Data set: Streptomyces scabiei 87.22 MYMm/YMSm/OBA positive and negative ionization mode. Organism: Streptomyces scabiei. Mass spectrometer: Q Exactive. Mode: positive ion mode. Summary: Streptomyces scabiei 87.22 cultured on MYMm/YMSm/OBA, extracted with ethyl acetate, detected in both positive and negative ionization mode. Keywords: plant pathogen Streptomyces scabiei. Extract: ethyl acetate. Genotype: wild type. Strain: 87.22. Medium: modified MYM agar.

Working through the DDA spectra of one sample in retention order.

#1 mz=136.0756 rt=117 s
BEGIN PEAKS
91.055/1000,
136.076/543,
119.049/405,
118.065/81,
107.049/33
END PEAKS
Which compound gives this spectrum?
Ion formula C8H10NO+; adduct and structure open.
Annotated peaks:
- 136.076 C8H10NO+ (precursor)
- 119.049 C8H7O+ (NH3 lost)
- 118.065 C8H8N+ (H2O lost)
- 91.055 C7H7+ (CH3NO lost)

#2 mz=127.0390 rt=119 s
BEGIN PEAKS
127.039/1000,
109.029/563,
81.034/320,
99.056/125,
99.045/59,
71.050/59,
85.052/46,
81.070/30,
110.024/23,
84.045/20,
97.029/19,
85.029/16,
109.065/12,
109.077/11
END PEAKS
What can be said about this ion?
Ion formula C6H7O3+; adduct and structure open.
Annotated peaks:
- 127.039 C6H7O3+ (precursor)
- 109.029 C6H5O2+ (H2O lost)
- 99.045 C5H7O2+ (CO lost)
- 81.034 C5H5O+ (CH2O2 lost)
- 71.050 C4H7O+ (C2O2 lost)

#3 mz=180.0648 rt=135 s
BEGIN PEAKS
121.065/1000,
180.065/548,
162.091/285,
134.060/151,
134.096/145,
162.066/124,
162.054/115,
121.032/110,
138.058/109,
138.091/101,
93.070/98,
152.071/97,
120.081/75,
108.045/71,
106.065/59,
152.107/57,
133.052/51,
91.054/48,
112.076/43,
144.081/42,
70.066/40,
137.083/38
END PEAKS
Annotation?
Ion formula C9H10NO3+; adduct and structure open. Possibly formed in the source.
Annotated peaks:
- 180.065 C9H10NO3+ (precursor)
- 162.054 C9H8NO2+ (H2O lost)
- 152.071 C8H10NO2+ (CO lost)
- 134.060 C8H8NO+ (CH2O2 lost)
- 121.065 C8H9O+ (CHNO2 lost)
- 108.045 C6H6NO+ (C3H4O2 lost)
- 106.065 C7H8N+ (C2H2O3 lost)
- 93.070 C7H9+ (C2HNO3 lost)
- 91.054 C7H7+ (C2H3NO3 lost)

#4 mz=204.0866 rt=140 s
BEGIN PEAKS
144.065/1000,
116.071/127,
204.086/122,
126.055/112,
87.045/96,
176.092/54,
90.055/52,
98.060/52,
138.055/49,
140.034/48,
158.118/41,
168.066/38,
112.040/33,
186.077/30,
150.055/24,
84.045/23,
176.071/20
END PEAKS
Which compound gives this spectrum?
Ion formula C8H14NO5+; adduct and structure open.
Annotated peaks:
- 204.086 C8H14NO5+ (precursor)
- 176.092 C7H14NO4+ (CO lost)
- 144.065 C6H10NO3+ (C2H4O2 lost)
- 140.034 C6H6NO3+ (C2H8O2 lost)
- 138.055 C7H8NO2+ (CH6O3 lost)
- 126.055 C6H8NO2+ (C2H6O3 lost)
- 116.071 C5H10NO2+ (C3H4O3 lost)
- 98.060 C5H8NO+
- 90.055 C3H8NO2+
- 87.045 C4H7O2+

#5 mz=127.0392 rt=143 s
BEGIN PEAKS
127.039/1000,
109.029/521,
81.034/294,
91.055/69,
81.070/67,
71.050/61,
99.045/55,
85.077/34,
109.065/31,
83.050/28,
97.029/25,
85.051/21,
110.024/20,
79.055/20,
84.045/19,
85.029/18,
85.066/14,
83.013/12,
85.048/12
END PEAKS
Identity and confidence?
Ion formula C6H7O3+; adduct and structure open.
Annotated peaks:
- 127.039 C6H7O3+ (precursor)
- 109.029 C6H5O2+ (H2O lost)
- 99.045 C5H7O2+ (CO lost)
- 97.029 C5H5O2+ (CH2O lost)
- 83.050 C5H7O+ (CO2 lost)
- 81.034 C5H5O+ (CH2O2 lost)
- 71.050 C4H7O+ (C2O2 lost)
